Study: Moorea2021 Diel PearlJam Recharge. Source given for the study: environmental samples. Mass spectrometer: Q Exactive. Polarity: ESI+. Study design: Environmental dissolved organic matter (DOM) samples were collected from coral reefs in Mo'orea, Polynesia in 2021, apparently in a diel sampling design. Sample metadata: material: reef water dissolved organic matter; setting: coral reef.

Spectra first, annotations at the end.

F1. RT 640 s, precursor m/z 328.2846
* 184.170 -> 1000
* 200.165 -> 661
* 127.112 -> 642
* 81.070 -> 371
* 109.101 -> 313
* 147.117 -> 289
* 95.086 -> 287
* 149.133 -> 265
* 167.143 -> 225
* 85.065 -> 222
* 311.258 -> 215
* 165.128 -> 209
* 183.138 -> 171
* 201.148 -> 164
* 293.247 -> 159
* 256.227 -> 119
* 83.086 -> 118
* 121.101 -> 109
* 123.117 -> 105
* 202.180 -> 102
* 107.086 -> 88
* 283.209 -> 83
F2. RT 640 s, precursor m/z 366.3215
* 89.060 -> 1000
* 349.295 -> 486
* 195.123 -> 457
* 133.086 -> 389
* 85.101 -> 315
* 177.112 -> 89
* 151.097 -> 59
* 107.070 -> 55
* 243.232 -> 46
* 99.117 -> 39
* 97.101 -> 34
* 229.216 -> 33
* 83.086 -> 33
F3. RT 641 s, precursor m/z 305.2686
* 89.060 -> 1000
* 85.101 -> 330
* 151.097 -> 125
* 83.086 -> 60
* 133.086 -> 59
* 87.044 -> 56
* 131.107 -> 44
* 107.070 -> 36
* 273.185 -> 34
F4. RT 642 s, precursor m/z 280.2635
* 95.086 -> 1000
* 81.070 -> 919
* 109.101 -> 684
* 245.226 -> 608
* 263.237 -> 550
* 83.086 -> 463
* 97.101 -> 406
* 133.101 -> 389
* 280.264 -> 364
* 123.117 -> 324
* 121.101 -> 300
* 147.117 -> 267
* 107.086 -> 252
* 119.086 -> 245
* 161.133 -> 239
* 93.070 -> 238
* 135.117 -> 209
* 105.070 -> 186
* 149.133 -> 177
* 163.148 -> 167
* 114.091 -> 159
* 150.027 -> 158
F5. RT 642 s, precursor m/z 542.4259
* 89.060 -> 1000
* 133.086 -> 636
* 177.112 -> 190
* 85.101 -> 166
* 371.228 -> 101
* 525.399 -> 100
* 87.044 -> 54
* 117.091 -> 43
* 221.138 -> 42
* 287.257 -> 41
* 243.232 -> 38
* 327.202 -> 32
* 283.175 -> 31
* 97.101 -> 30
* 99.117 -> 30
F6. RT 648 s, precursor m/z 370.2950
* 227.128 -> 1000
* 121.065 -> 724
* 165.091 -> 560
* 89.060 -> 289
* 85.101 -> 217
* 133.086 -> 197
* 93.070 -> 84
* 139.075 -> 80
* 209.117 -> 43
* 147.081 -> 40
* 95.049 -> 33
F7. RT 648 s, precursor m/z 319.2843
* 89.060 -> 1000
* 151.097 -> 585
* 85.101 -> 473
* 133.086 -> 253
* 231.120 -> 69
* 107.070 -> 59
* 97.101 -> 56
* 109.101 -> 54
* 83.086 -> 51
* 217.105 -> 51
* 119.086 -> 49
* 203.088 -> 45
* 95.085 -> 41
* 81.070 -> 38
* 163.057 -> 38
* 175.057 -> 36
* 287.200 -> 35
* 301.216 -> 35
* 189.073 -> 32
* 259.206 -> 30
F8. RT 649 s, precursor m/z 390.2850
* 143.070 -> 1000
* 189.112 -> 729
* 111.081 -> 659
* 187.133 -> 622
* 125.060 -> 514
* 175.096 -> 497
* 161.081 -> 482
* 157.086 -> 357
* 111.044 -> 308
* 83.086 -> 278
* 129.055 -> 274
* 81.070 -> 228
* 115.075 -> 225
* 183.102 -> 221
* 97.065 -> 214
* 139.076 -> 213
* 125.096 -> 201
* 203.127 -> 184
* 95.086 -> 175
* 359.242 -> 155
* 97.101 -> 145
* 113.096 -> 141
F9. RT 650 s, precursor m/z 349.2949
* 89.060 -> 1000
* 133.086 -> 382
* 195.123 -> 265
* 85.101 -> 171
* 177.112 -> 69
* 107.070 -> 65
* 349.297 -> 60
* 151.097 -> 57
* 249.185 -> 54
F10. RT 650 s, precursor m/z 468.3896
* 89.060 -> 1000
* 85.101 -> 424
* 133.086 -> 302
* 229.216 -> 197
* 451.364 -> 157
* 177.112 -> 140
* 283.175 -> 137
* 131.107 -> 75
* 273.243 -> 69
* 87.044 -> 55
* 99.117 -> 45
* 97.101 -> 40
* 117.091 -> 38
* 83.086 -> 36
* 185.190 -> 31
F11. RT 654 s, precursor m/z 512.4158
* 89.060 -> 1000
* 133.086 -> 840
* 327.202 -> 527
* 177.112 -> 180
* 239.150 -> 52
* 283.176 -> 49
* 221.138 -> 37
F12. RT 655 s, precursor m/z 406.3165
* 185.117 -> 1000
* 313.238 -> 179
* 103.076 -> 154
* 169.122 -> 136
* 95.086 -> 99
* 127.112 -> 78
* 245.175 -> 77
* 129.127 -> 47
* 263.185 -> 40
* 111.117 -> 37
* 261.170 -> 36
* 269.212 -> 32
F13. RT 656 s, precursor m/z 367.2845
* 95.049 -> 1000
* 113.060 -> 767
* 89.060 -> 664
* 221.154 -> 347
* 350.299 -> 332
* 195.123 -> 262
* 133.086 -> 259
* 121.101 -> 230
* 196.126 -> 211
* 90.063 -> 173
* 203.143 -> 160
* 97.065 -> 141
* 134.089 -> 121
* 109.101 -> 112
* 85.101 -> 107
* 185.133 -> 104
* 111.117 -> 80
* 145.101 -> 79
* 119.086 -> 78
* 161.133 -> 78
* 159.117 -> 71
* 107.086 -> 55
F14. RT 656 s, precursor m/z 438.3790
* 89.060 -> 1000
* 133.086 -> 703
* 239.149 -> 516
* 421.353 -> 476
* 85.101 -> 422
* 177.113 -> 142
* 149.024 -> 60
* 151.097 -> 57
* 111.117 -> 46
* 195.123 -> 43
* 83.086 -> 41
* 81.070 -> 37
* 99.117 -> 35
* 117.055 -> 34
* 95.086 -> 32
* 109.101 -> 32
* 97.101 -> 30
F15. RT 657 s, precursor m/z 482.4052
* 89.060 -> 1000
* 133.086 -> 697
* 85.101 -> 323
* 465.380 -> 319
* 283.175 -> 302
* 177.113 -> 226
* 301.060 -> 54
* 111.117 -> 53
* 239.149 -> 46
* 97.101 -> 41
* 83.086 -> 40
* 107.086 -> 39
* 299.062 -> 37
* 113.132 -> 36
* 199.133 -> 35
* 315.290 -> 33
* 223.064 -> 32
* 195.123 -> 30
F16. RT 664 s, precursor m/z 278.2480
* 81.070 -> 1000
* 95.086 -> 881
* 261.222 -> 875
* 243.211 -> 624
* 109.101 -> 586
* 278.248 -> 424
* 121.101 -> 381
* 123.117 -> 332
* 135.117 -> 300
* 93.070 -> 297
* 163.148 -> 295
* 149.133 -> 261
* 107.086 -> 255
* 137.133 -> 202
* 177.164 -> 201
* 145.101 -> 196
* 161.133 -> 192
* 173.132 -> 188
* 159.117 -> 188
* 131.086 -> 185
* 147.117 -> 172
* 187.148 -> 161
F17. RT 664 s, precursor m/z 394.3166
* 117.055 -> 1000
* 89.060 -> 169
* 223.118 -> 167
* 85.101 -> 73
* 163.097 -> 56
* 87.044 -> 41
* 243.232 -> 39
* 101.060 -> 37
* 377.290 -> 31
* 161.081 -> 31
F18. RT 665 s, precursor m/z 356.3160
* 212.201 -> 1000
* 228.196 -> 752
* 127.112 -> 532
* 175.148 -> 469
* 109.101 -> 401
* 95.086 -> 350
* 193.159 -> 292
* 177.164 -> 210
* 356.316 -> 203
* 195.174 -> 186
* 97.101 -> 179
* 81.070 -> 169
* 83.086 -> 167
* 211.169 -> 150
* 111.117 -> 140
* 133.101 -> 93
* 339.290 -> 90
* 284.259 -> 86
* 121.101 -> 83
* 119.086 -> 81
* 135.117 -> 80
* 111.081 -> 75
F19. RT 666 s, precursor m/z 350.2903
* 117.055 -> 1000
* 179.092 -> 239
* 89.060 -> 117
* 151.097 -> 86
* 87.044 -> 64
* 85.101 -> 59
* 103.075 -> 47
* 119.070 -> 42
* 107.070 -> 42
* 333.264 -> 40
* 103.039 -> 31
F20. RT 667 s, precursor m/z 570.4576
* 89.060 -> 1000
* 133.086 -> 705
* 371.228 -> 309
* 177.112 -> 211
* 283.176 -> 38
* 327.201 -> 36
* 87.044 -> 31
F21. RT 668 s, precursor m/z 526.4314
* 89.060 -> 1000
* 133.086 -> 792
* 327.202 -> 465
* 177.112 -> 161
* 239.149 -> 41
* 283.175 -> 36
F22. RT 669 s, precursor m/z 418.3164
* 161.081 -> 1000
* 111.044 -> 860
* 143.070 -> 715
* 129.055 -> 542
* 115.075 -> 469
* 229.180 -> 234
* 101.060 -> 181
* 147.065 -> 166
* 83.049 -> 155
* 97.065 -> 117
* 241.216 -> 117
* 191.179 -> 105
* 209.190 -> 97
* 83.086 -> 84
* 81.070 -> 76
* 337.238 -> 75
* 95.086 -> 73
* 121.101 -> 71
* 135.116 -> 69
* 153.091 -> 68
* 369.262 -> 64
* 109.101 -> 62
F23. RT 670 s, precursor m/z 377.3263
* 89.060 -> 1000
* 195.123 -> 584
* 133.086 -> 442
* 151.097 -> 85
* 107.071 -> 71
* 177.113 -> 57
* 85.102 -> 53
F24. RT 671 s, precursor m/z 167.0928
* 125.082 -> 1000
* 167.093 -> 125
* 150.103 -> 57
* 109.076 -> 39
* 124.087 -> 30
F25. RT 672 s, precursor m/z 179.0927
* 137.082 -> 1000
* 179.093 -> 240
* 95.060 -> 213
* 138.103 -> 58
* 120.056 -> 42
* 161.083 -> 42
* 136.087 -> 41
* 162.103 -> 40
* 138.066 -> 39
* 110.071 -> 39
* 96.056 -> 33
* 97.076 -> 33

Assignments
F1 (328.2846): Composition C19H38NO3+; not identified further.
F2 (366.3215): Likely formula C19H40O5 ([M+NH4]+, ion C19H44NO5+). Likely class: Organooxygen compounds.
Chance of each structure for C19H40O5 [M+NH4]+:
- 2-[2-[2-(2-undecoxyethoxy)ethoxy]ethoxy]ethanol, CCCCCCCCCCCOCCOCCOCCOCCO 49%
- not listed 51%
F3 (305.2686): Likely formula C17H36O4 ([M+H]+, ion C17H37O4+). Likely class: Organooxygen compounds.
Chance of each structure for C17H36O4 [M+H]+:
- CCCCCCCCCCOCCOCCOCC(C)O (in silico) 17%
- CCCCCCCCCCOCCOCCOCCCO (in silico) 3%
- not listed 80%
F4 (280.2635): Composition C18H34NO+; not identified further. Likely class: Fatty Acyls.
F5 (542.4259): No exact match. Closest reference: Polidocanol, CCCCCCCCCCCCOCCOCCOCCOCCOCCOCCOCCOCCOCCO ([M+NH4]+ 600.4681), shifted by -58.0419 (-C3H6O). (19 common, 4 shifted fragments) So [M+NH4]+ of C27H56O9. Treat the relationship as a lead only.
F6 (370.2950): Likely formula C21H36O4 ([M+NH4]+, ion C21H40NO4+). Likely class: Phenol ethers.
Chance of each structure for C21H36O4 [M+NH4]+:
- CCCCCCC(C)(C)c1ccc(OCCOCCOCCO)cc1 29%
- not listed 71%
F7 (319.2843): Tentative: Triethylene Glycol Monododecyl Ether (C18H38O4, [M+H]+), CCCCCCCCCCCCOCCOCCOCCO, or a close isomer. The spectrum does not place double bonds or branches.
F8 (390.2850): Composition C20H40NO6+; not identified further.
F9 (349.2949): Composition C19H41O5+; not identified further. Likely class: Organooxygen compounds.
F10 (468.3896): Likely formula C24H50O7 ([M+NH4]+, ion C24H54NO7+). Likely class: Organooxygen compounds.
F11 (512.4158): Likely formula C26H54O8 ([M+NH4]+, ion C26H58NO8+). Likely class: Organooxygen compounds.
Chance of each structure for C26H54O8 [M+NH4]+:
- Dodecylheptaglycol, CCCCCCCCCCCCOCCOCCOCCOCCOCCOCCOCCO 30%
- CCCCCCCCCCC(C)OCCOCCOCCOCCOCCOCCOCCO (in silico) 5%
- not listed 65%
F12 (406.3165): Likely formula C21H40O6 ([M+NH4]+, ion C21H44NO6+). Likely class: Fatty Acyls.
F13 (367.2845): Composition C22H39O4+; not identified further.
F14 (438.3790): Likely formula C23H48O6 ([M+NH4]+, ion C23H52NO6+). Likely class: Organooxygen compounds.
Chance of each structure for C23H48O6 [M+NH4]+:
- 2-[2-[2-[2-(2-tridecoxyethoxy)ethoxy]ethoxy]ethoxy]ethanol, CCCCCCCCCCCCCOCCOCCOCCOCCOCCO 30%
- not listed 70%
F15 (482.4052): Likely formula C25H52O7 ([M+NH4]+, ion C25H56NO7+). Likely class: Organooxygen compounds.
Chance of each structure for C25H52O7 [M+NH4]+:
- CCCCCCCCCCCCCOCCOCCOCCOCCOCCOCCO 30%
- CC(C)CCCCCCCCCCOCCOCCOCCOCCOCCOCCO 9%
- not listed 61%
F16 (278.2480): Composition C18H32NO+; not identified further.
F17 (394.3166): Likely formula C20H40O6 ([M+NH4]+, ion C20H44NO6+). Likely class: Carboxylic acids and derivatives.
Chance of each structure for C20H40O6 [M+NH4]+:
- CCCCCCCCCCCOCCOCCOCCOCC(=O)OC (in silico) 12%
- not listed 88%
F18 (356.3160): Composition C21H42NO3+; not identified further.
F19 (350.2903): Likely formula C18H36O5 ([M+NH4]+, ion C18H40NO5+). Likely class: Carboxylic acids and derivatives.
Chance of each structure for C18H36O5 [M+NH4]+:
- CCCCCCCCCCCOCCOCCOCC(=O)OC (in silico) 8%
- CCCCCCCCCCCOCCOCCOCCOC=O (in silico) 4%
- not listed 88%
F20 (570.4576): Likely formula C29H60O9 ([M+NH4]+, ion C29H64NO9+). Likely class: Organooxygen compounds.
Chance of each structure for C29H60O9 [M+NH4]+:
- CCCCCCCCCCCC(C)OCCOCCOCCOCCOCCOCCOCCOCCO 26%
- CCCCCCCCCCCCCOCCOCCOCCOCCOCCOCCOCCOCCO 14%
- CCCCCCCCCCC(CC)OCCOCCOCCOCCOCCOCCOCCOCCO (in silico) 4%
- CCCCCCC(CCCCCC)OCCOCCOCCOCCOCCOCCOCCOCCO (in silico) 3%
- not listed 53%
F21 (526.4314): Likely formula C27H56O8 ([M+NH4]+, ion C27H60NO8+). Likely class: Organooxygen compounds.
Chance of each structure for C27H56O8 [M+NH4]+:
- CCCCCCCCCCCCCOCCOCCOCCOCCOCCOCCOCCO 19%
- CCCCCCCCCCCC(C)OCCOCCOCCOCCOCCOCCOCCO (in silico) 10%
- not listed 71%
F22 (418.3164): Likely formula C22H40O6 ([M+NH4]+, ion C22H44NO6+). Likely class: Fatty Acyls.
F23 (377.3263): Likely formula C21H44O5 ([M+H]+, ion C21H45O5+). Likely class: Organooxygen compounds.
Chance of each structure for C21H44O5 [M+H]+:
- 2-[2-[2-(2-tridecoxyethoxy)ethoxy]ethoxy]ethanol, CCCCCCCCCCCCCOCCOCCOCCOCCO 46%
- 2-[2-[2-[2-(11-methyldodecoxy)ethoxy]ethoxy]ethoxy]ethanol, CC(C)CCCCCCCCCCOCCOCCOCCOCCO 3%
- not listed 51%
F24 (167.0928): Likely formula C7H10N4O ([M+H]+, ion C7H11N4O+). Likely class: Organonitrogen compounds.
Chance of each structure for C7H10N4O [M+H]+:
- CC(=O)Nc1nc(C)nc(C)n1 (in silico) 6%
- CC(=O)Nc1nnc(C)c(C)n1 (in silico) 5%
- N-[6-(methylamino)pyrimidin-4-yl]acetamide, CNc1cc(NC(C)=O)ncn1 4%
- not listed 85%
F25 (179.0927): Composition C8H11N4O+; not identified further.
